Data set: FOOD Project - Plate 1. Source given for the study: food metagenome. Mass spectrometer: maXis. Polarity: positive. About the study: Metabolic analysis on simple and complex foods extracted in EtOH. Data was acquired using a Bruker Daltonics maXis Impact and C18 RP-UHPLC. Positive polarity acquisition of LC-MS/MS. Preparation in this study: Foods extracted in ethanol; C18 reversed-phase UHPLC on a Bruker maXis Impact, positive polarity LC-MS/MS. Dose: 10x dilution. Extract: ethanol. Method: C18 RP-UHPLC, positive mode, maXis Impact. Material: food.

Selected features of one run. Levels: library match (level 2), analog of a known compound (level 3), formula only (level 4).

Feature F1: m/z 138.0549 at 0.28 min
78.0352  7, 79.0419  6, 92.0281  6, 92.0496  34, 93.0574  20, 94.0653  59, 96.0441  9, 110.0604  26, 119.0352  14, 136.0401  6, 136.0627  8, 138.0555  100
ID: Composition C7H8NO2+; not identified further. Class: Pyridines and derivatives.
Assigned peaks: 138.0555: C7H8NO2+ precursor; 110.0604: C6H8NO+ loss of CO; 96.0441: C5H6NO+ loss of C2H2O; 94.0653: C6H8N+ loss of CO2; 93.0574: C6H7N+•; 92.0496: C6H6N+ loss of CH2O2

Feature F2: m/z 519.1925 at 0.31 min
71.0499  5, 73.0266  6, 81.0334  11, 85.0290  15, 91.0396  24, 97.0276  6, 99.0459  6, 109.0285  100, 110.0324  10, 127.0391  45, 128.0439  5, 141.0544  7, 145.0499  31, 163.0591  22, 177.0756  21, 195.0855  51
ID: Composition C19H35O16+; not identified further.
Assigned peaks: 195.0855: C7H15O6+; 177.0756: C7H13O5+; 145.0499: C6H9O4+; 141.0544: C7H9O3+; 127.0391: C6H7O3+; 109.0285: C6H5O2+; 97.0276: C5H5O2+; 91.0396: C3H7O3+; 85.0290: C4H5O2+; 81.0334: C5H5O+; 71.0499: C4H7O+

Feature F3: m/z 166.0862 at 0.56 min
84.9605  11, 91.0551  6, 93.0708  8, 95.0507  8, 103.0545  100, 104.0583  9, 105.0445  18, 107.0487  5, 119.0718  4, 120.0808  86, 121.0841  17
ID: Level 3: C9H11NO2 | [M+H]+ | Phenylalanine or isomer | c1ccc(CC(N)C(=O)O)cc1.
Assigned peaks: 120.0808: C8H10N+ loss of CH2O2; 103.0545: C8H7+ loss of CH5NO2; 93.0708: C7H9+ loss of C2H3NO2; 91.0551: C7H7+ loss of C2H5NO2

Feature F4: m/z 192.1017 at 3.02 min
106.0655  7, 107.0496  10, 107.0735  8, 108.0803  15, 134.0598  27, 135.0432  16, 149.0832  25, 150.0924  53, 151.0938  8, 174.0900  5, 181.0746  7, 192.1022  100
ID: Composition C11H14NO2+; not identified further. Class: Pyridines and derivatives.
Assigned peaks: 192.1022: C11H14NO2+ precursor; 150.0924: C9H12NO+ loss of C2H2O; 149.0832: C9H11NO+•; 135.0432: C8H7O2+ loss of C3H7N; 134.0598: C8H8NO+ loss of C3H6O; 108.0803: C7H10N+ loss of C4H4O2; 107.0735: C7H9N+•; 107.0496: C7H7O+ loss of C4H7NO; 106.0655: C7H8N+ loss of C4H6O2

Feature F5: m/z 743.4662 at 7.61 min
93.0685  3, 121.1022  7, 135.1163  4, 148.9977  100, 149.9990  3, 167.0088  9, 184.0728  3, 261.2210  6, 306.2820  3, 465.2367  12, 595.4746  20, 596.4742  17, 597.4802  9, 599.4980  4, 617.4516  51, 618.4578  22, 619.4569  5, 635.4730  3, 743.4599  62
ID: Ion C41H69NaO8P+, likely [M+Na]+ of C41H69O8P; structure open. Class: Glycerophospholipids.
Structure candidates for C41H69O8P [M+Na]+, most likely first: CCC=CCC=CCC=CCCCCCCCC(=O)OCC(COP(=O)(O)OCC)OC(=O)CCCCCCCC=CCC=CCC=CCC 0.30; CCC=CCC=CCC=CCCCCCCCCCC(=O)OC(COC(=O)CCCCCC=CCC=CCC=CCC)COP(=O)(O)OCC 0.11; none of these 0.59
Assigned peaks: 743.4599: C41H69NaO8P+ precursor; 595.4746: C39H63O4+; 465.2367: C23H39NaO6P+; 167.0088: C2H9NaO5P+; 148.9977: C2H7NaO4P+

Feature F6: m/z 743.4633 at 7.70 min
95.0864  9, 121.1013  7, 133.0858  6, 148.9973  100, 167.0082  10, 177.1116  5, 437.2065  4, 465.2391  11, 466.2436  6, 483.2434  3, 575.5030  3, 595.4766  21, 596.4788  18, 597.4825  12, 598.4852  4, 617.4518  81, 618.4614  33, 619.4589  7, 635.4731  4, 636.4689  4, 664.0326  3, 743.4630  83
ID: Ion C41H69NaO8P+, likely [M+Na]+ of C41H69O8P; structure open. Class: Glycerophospholipids.
Structure candidates for C41H69O8P [M+Na]+, most likely first: CCC=CCC=CCC=CCCCCCCCC(=O)OCC(COP(=O)(O)OCC)OC(=O)CCCCCCCC=CCC=CCC=CCC 0.30; CCC=CCC=CCC=CCCCCCCCCCC(=O)OC(COC(=O)CCCCCC=CCC=CCC=CCC)COP(=O)(O)OCC 0.11; none of these 0.59
Assigned peaks: 743.4630: C41H69NaO8P+ precursor; 595.4766: C39H63O4+; 167.0082: C2H9NaO5P+; 148.9973: C2H7NaO4P+; 95.0864: C7H11+

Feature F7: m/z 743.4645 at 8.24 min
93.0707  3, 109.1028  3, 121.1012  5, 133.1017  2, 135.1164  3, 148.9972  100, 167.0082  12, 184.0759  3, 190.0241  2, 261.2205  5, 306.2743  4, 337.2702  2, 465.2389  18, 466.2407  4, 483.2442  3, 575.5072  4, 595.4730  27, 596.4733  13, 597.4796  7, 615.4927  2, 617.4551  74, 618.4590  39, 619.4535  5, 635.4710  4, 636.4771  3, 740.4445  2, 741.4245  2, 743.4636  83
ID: Ion C41H69NaO8P+, likely [M+Na]+ of C41H69O8P; structure open.
Structure candidates for C41H69O8P [M+Na]+, most likely first: CCC=CCC=CCC=CCCCCCCCC(=O)OCC(COP(=O)(O)OCC)OC(=O)CCCCCCCC=CCC=CCC=CCC 0.30; CCC=CCC=CCC=CCCCCCCCCCC(=O)OC(COC(=O)CCCCCC=CCC=CCC=CCC)COP(=O)(O)OCC 0.11; none of these 0.59
Assigned peaks: 743.4636: C41H69NaO8P+ precursor; 635.4710: C41H63O5+; 575.5072: C37H67O4+; 167.0082: C2H9NaO5P+; 148.9972: C2H7NaO4P+

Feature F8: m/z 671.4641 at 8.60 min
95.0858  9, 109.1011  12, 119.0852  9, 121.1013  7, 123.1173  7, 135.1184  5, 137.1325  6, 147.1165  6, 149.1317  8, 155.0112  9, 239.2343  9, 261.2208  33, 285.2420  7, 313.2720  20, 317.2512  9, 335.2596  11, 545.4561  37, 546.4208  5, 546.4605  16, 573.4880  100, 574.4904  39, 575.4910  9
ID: Ion C37H68O8P+, likely [M+H]+ of C37H67O8P; structure open. Class: Glycerophospholipids.
Assigned peaks: 573.4880: C37H65O4+ loss of H3PO4; 545.4561: C35H61O4+; 335.2596: C21H35O3+; 285.2420: C17H33O3+; 261.2208: C18H29O+; 155.0112: C3H8O5P+; 149.1317: C11H17+; 147.1165: C11H15+; 137.1325: C10H17+; 123.1173: C9H15+; 119.0852: C9H11+; 109.1011: C8H13+; 95.0858: C7H11+

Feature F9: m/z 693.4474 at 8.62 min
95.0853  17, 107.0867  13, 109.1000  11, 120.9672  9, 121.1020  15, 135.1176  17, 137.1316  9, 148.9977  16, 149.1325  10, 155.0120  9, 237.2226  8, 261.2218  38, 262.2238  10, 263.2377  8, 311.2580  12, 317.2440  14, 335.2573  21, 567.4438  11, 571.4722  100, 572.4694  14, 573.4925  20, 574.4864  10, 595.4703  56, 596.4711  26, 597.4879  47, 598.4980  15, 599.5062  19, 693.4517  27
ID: Lipid PA 34:3 (C37H67O8P, [M+Na]+); chains and positions are not fixed. Another ion of the same compound would help confirm this.
Assigned peaks: 693.4517: C37H67NaO8P+ precursor; 598.4980: C37H67NaO4+•; 597.4879: C37H66NaO4+ loss of HO4P; 595.4703: C37H64NaO4+ loss of H3PO4; 571.4722: C35H64NaO4+; 317.2440: C19H34NaO2+; 263.2377: C18H31O+; 261.2218: C18H29O+; 237.2226: C16H29O+; 149.1325: C11H17+; 148.9977: C2H7NaO4P+; 135.1176: C10H15+; 107.0867: C8H11+; 95.0853: C7H11+

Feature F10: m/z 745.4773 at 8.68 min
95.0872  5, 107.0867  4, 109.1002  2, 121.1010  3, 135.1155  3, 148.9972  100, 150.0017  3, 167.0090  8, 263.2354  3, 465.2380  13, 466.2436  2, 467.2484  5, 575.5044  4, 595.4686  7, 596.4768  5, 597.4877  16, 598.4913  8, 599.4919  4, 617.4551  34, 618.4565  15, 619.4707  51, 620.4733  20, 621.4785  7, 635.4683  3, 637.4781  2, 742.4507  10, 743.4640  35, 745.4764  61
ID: Ion C41H71NaO8P+, likely [M+Na]+ of C41H71O8P; structure open. Class: Glycerophospholipids.
Structure candidates for C41H71O8P [M+Na]+, most likely first: CCC=CCC=CCC=CCCCCCCCC(=O)OC(COC(=O)CCCCCCCC=CCC=CCCCCC)COP(=O)(O)OCC 0.30; none of these 0.70
Assigned peaks: 745.4764: C41H71NaO8P+ precursor; 167.0090: C2H9NaO5P+; 148.9972: C2H7NaO4P+

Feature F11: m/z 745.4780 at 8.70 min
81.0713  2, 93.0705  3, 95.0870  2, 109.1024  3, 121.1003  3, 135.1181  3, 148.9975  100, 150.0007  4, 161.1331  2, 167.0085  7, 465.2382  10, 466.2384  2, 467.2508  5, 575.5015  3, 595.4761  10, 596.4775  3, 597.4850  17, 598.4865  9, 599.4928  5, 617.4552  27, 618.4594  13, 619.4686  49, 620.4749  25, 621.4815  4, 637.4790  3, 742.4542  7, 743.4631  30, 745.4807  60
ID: Ion C41H71NaO8P+, likely [M+Na]+ of C41H71O8P; structure open. Class: Glycerophospholipids.
Structure candidates for C41H71O8P [M+Na]+, most likely first: CCC=CCC=CCC=CCCCCCCCC(=O)OC(COC(=O)CCCCCCCC=CCC=CCCCCC)COP(=O)(O)OCC 0.30; none of these 0.70
Assigned peaks: 745.4807: C41H71NaO8P+ precursor; 595.4761: C39H63O4+; 167.0085: C2H9NaO5P+; 148.9975: C2H7NaO4P+

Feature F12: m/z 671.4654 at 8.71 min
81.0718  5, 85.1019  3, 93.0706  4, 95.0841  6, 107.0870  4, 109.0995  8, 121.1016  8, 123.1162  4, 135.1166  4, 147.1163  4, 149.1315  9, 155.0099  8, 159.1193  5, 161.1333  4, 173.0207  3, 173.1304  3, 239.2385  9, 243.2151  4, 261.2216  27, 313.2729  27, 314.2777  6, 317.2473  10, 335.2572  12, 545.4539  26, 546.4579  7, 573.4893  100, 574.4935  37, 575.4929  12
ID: Ion C37H68O8P+, likely [M+H]+ of C37H67O8P; structure open. Class: Glycerophospholipids.
Assigned peaks: 573.4893: C37H65O4+ loss of H3PO4; 545.4539: C35H61O4+; 335.2572: C21H35O3+; 317.2473: C21H33O2+; 313.2729: C19H37O3+; 261.2216: C18H29O+; 239.2385: C16H31O+; 161.1333: C12H17+; 155.0099: C3H8O5P+; 147.1163: C11H15+

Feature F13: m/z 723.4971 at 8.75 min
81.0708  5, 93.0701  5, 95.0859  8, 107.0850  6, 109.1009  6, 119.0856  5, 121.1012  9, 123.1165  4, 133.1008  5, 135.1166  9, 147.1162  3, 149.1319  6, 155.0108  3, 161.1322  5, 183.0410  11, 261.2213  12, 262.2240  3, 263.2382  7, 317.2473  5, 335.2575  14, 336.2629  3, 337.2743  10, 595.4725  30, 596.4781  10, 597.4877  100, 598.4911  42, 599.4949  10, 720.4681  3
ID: Ion C41H72O8P+, likely [M+H]+ of C41H71O8P; structure open.
Structure candidates for C41H71O8P [M+H]+, most likely first: CCC=CCC=CCC=CCCCCCCCC(=O)OC(COC(=O)CCCCCCCC=CCC=CCCCCC)COP(=O)(O)OCC 0.30; none of these 0.70
Assigned peaks: 337.2743: C21H37O3+; 335.2575: C21H35O3+; 317.2473: C21H33O2+; 263.2382: C18H31O+; 261.2213: C18H29O+; 183.0410: C5H12O5P+; 161.1322: C12H17+; 149.1319: C11H17+; 135.1166: C10H15+; 133.1008: C10H13+; 119.0856: C9H11+; 109.1009: C8H13+; 107.0850: C8H11+; 95.0859: C7H11+; 93.0701: C7H9+; 81.0708: C6H9+

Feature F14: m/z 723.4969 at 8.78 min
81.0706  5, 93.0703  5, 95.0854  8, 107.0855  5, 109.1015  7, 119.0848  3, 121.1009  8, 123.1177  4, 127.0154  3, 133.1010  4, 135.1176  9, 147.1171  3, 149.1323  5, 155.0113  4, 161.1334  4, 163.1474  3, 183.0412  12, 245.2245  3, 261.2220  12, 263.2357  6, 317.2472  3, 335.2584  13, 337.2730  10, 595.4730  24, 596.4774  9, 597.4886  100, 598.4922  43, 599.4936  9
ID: Ion C41H72O8P+, likely [M+H]+ of C41H71O8P; structure open.
Structure candidates for C41H71O8P [M+H]+, most likely first: CCC=CCC=CCC=CCCCCCCCC(=O)OC(COC(=O)CCCCCCCC=CCC=CCCCCC)COP(=O)(O)OCC 0.30; none of these 0.70
Assigned peaks: 337.2730: C21H37O3+; 335.2584: C21H35O3+; 263.2357: C18H31O+; 261.2220: C18H29O+; 183.0412: C5H12O5P+; 155.0113: C3H8O5P+; 149.1323: C11H17+; 135.1176: C10H15+; 123.1177: C9H15+; 109.1015: C8H13+; 107.0855: C8H11+; 95.0854: C7H11+; 93.0703: C7H9+; 81.0706: C6H9+

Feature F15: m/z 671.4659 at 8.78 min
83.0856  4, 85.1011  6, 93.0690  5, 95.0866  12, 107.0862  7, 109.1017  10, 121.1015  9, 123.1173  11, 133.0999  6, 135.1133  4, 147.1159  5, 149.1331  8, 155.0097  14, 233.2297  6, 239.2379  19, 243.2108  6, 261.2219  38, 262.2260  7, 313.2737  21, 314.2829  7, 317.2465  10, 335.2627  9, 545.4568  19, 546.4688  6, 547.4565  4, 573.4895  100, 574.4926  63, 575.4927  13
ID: Ion C37H68O8P+, likely [M+H]+ of C37H67O8P; structure open. Class: Glycerophospholipids.
Assigned peaks: 574.4926: C37H66O4+•; 573.4895: C37H65O4+ loss of H3PO4; 545.4568: C35H61O4+; 317.2465: C21H33O2+; 313.2737: C19H37O3+; 261.2219: C18H29O+; 243.2108: C18H27+; 239.2379: C16H31O+; 155.0097: C3H8O5P+; 149.1331: C11H17+; 123.1173: C9H15+; 109.1017: C8H13+; 107.0862: C8H11+; 95.0866: C7H11+; 93.0690: C7H9+; 85.1011: C6H13+; 83.0856: C6H11+

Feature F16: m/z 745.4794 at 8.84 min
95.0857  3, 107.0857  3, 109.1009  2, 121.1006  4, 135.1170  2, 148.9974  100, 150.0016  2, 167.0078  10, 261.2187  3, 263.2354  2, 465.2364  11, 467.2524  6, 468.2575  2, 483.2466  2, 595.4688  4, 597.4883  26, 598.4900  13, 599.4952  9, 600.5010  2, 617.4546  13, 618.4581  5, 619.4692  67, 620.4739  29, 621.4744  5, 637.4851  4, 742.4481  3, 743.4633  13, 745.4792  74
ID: Ion C41H71NaO8P+, likely [M+Na]+ of C41H71O8P; structure open. Class: Glycerophospholipids.
Structure candidates for C41H71O8P [M+Na]+, most likely first: CCC=CCC=CCC=CCCCCCCCC(=O)OC(COC(=O)CCCCCCCC=CCC=CCCCCC)COP(=O)(O)OCC 0.30; none of these 0.70
Assigned peaks: 745.4792: C41H71NaO8P+ precursor; 467.2524: C23H41NaO6P+; 465.2364: C23H39NaO6P+; 167.0078: C2H9NaO5P+; 148.9974: C2H7NaO4P+

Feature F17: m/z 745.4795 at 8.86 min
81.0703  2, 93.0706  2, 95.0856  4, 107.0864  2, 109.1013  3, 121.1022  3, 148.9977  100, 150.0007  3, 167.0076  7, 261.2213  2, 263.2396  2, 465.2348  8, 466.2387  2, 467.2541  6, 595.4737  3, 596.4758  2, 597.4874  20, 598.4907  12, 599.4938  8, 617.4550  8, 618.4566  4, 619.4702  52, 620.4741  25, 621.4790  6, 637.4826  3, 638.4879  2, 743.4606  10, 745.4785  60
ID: Ion C41H71NaO8P+, likely [M+Na]+ of C41H71O8P; structure open. Class: Glycerophospholipids.
Structure candidates for C41H71O8P [M+Na]+, most likely first: CCC=CCC=CCC=CCCCCCCCC(=O)OC(COC(=O)CCCCCCCC=CCC=CCCCCC)COP(=O)(O)OCC 0.30; none of these 0.70
Assigned peaks: 745.4785: C41H71NaO8P+ precursor; 167.0076: C2H9NaO5P+; 148.9977: C2H7NaO4P+

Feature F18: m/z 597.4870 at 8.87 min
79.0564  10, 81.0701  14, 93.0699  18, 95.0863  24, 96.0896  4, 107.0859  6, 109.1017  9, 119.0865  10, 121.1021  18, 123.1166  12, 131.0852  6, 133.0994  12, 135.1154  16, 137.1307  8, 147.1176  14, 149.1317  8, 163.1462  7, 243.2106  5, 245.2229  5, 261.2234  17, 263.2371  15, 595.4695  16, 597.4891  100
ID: Composition C39H65O4+; not identified further. Class: Glycerolipids.
Assigned peaks: 597.4891: C39H65O4+ precursor; 263.2371: C18H31O+; 243.2106: C18H27+; 149.1317: C11H17+; 147.1176: C11H15+; 131.0852: C10H11+; 123.1166: C9H15+; 119.0865: C9H11+; 109.1017: C8H13+; 107.0859: C8H11+; 95.0863: C7H11+; 93.0699: C7H9+; 81.0701: C6H9+

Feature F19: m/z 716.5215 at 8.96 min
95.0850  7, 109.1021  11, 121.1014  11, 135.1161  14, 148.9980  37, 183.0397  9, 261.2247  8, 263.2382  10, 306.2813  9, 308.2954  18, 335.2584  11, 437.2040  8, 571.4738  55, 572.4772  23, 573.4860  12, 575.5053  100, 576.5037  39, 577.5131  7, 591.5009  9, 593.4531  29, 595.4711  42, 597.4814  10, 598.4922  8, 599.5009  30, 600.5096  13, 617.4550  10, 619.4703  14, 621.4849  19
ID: Level 3: PE 34:2 | C39H74NO8P | [M+H]+.
Assigned peaks: 621.4849: C34H70O7P+ loss of C5H5NO; 619.4703: C34H68O7P+ loss of C5H7NO; 617.4550: C34H66O7P+ loss of C5H9NO; 600.5096: C35H71NO4P+; 595.4711: C32H68O7P+; 593.4531: C32H66O7P+; 591.5009: C37H67O5+; 575.5053: C37H67O4+; 573.4860: C37H65O4+; 571.4738: C37H63O4+; 335.2584: C21H35O3+; 308.2954: C20H38NO+; 306.2813: C20H36NO+; 263.2382: C18H31O+; 135.1161: C10H15+; 109.1021: C8H13+; 95.0850: C7H11+

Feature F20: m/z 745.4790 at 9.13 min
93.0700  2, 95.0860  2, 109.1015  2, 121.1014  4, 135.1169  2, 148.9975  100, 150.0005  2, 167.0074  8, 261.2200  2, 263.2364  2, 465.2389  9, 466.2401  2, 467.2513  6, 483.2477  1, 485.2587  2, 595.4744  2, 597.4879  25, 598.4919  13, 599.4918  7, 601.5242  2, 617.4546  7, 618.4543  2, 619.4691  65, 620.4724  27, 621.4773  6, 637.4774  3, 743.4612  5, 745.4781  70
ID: Ion C41H71NaO8P+, likely [M+Na]+ of C41H71O8P; structure open. Class: Glycerophospholipids.
Structure candidates for C41H71O8P [M+Na]+, most likely first: CCC=CCC=CCC=CCCCCCCCC(=O)OC(COC(=O)CCCCCCCC=CCC=CCCCCC)COP(=O)(O)OCC 0.30; none of these 0.70
Assigned peaks: 745.4781: C41H71NaO8P+ precursor; 467.2513: C23H41NaO6P+; 167.0074: C2H9NaO5P+; 148.9975: C2H7NaO4P+

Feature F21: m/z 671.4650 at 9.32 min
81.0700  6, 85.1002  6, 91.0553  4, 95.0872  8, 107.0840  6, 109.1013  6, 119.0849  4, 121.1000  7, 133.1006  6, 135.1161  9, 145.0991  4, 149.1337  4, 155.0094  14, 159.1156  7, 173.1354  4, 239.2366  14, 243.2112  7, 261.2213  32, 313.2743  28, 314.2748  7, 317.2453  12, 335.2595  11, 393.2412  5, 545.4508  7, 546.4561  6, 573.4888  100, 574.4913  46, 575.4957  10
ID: Ion C37H68O8P+, likely [M+H]+ of C37H67O8P; structure open.
Assigned peaks: 573.4888: C37H65O4+ loss of H3PO4; 393.2412: C19H38O6P+; 335.2595: C21H35O3+; 313.2743: C19H37O3+; 261.2213: C18H29O+; 243.2112: C18H27+; 239.2366: C16H31O+; 135.1161: C10H15+; 133.1006: C10H13+; 119.0849: C9H11+; 109.1013: C8H13+; 81.0700: C6H9+

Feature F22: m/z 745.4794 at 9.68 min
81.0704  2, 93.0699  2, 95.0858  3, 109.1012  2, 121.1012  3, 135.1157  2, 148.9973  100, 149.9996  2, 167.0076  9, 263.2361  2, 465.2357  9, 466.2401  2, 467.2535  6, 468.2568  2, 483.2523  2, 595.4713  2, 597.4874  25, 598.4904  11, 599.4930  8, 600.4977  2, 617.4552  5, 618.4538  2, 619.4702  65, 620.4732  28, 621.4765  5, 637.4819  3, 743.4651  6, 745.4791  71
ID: Ion C41H71NaO8P+, likely [M+Na]+ of C41H71O8P; structure open. Class: Glycerophospholipids.
Structure candidates for C41H71O8P [M+Na]+, most likely first: CCC=CCC=CCC=CCCCCCCCC(=O)OC(COC(=O)CCCCCCCC=CCC=CCCCCC)COP(=O)(O)OCC 0.30; none of these 0.70
Assigned peaks: 745.4791: C41H71NaO8P+ precursor; 465.2357: C23H39NaO6P+; 167.0076: C2H9NaO5P+; 148.9973: C2H7NaO4P+
